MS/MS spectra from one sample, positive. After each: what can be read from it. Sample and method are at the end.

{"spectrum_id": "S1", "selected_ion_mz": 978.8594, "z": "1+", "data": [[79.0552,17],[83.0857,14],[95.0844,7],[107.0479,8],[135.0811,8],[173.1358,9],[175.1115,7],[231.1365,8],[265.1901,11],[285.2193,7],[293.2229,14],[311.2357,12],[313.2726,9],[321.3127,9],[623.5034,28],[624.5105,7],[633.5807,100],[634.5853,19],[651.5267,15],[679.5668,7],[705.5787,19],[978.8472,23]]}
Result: Lipid: TG 60:7 (C63H108O6, [M+NH4]+). Sum composition; the individual chains are not resolved. Eluted at 8.1 min.
Assigned peaks: 79.0552 = C6H7+ | 83.0857 = C6H11+ | 95.0844 = C7H11+ | 135.0811 = C9H11O+ | 175.1115 = C12H15O+ | 231.1365 = C15H19O2+ | 285.2193 = C20H29O+ | 311.2357 = C22H31O+ | 313.2726 = C19H37O3+ | 321.3127 = C22H41O+ | 623.5034 = C41H67O4+ | 633.5807 = C41H77O4+ | 679.5668 = C45H75O4+ | 705.5787 = C47H77O4+ | 978.8472 = C63H112NO6+ (precursor)

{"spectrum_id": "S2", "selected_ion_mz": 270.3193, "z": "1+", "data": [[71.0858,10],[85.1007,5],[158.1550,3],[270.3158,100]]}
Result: The ion is C18H40N+. Class: Organonitrogen compounds. Eluted at 9.4 min.
Assigned peaks: 71.0858 = C5H11+ | 85.1007 = C6H13+ | 270.3158 = C18H40N+ (precursor)

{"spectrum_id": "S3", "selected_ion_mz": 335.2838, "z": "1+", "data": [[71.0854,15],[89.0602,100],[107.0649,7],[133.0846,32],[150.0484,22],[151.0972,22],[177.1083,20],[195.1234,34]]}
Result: C18H39O5+; most likely C18H38O5 as [M+H]+. No structure assigned. Class: Organooxygen compounds. Eluted at 9.9 min.
Assigned peaks: 71.0854 = C5H11+ | 151.0972 = C6H15O4+ | 195.1234 = C8H19O5+
Candidates for C18H38O5 [M+H]+, with the chance of each: 2-[2-[2-(2-decan-2-yloxyethoxy)ethoxy]ethoxy]ethanol, CCCCCCCCC(C)OCCOCCOCCOCCO (0.09) | 2-[2-[2-(2-decoxyethoxy)ethoxy]ethoxy]ethanol, CCCCCCCCCCOCCOCCOCCOCCO (0.09) | other (0.82)

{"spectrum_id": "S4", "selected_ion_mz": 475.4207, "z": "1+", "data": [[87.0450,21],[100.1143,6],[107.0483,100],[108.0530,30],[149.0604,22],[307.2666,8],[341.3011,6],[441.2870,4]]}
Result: C31H55O3+; most likely C31H54O3 as [M+H]+. No structure assigned. Class: Fatty Acyls. Eluted at 11.1 min.
Assigned peaks: 87.0450 = C4H7O2+ | 107.0483 = C7H7O+ | 149.0604 = C9H9O2+
Candidates for C31H54O3 [M+H]+, with the chance of each: CCCCCCCCCCCCCCCCCCCCCCOC(=O)CCc1ccc(O)cc1 (in silico) (0.14) | octadecyl 3-(3-tert-butyl-4-hydroxyphenyl)propanoate, CCCCCCCCCCCCCCCCCCOC(=O)CCc1ccc(O)c(C(C)(C)C)c1 (0.05) | other (0.81)

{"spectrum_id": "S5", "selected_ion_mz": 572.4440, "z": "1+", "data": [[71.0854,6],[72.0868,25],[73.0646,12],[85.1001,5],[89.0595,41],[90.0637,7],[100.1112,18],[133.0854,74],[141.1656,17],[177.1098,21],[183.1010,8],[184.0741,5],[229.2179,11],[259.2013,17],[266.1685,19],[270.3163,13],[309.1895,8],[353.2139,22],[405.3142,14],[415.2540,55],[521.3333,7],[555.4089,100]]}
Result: C28H62NO10+; most likely C28H58O10 as [M+NH4]+. No structure assigned. Class: Organooxygen compounds. Eluted at 11.1 min.
Assigned peaks: 71.0854 = C5H11+ | 73.0646 = C4H9O+ | 85.1001 = C6H13+ | 89.0595 = C4H9O2+ | 133.0854 = C6H13O3+ | 183.1010 = C10H15O3+ | 270.3163 = C18H40N+ | 309.1895 = C14H29O7+ | 415.2540 = C18H39O10+ | 555.4089 = C28H59O10+
Candidates for C28H58O10 [M+NH4]+, with the chance of each: CCCCCCCCCCOCCOCCOCCOCCOCCOCCOCCOCCOCCO (0.31) | CC(C)CCCCCCCOCCOCCOCCOCCOCCOCCOCCOCCOCCO (0.04) | other (0.65)

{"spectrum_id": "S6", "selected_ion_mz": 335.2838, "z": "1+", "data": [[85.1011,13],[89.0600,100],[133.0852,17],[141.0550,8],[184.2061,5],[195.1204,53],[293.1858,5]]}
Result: C18H39O5+; most likely C18H38O5 as [M+H]+. No structure assigned. Class: Organooxygen compounds. Eluted at 11.2 min.
Assigned peaks: 85.1011 = C6H13+
Candidates for C18H38O5 [M+H]+, with the chance of each: 2-[2-[2-(2-decoxyethoxy)ethoxy]ethoxy]ethanol, CCCCCCCCCCOCCOCCOCCOCCO (0.26) | 2-[2-[2-[2-(8-methylnonoxy)ethoxy]ethoxy]ethoxy]ethanol, CC(C)CCCCCCCOCCOCCOCCOCCO (0.04) | 2-[2-[2-[2-(3-methylnonoxy)ethoxy]ethoxy]ethoxy]ethanol, CCCCCCC(C)CCOCCOCCOCCOCCO (0.03) | other (0.67)

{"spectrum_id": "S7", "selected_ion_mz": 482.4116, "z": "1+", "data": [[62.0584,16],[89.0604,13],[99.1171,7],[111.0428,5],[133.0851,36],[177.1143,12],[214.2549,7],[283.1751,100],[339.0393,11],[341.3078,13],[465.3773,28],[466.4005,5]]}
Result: C25H56NO7+; most likely C25H52O7 as [M+NH4]+. No structure assigned. Class: Organooxygen compounds. Eluted at 11.6 min.
Assigned peaks: 99.1171 = C7H15+ | 283.1751 = C12H27O7+ | 465.3773 = C25H53O7+
Candidates for C25H52O7 [M+NH4]+, with the chance of each: CCCCCCCCCCCCCOCCOCCOCCOCCOCCOCCO (0.20) | CCCCCCCCCCCC(C)OCCOCCOCCOCCOCCOCCO (in silico) (0.10) | other (0.70)

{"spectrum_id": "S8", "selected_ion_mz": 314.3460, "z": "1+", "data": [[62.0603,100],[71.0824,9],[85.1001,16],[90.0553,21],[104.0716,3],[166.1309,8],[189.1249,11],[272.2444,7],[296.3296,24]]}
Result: The ion is C20H44NO+. Eluted at 11.7 min.
Assigned peaks: 62.0603 = C2H8NO+ | 85.1001 = C6H13+ | 296.3296 = C20H42N+

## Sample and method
Acquired on: 6560 Q-TOF LC/MS
Study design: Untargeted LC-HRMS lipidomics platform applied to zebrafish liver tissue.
This injection: run type: pooled QC
Study: Lipidomics of zebrafish liver tissues
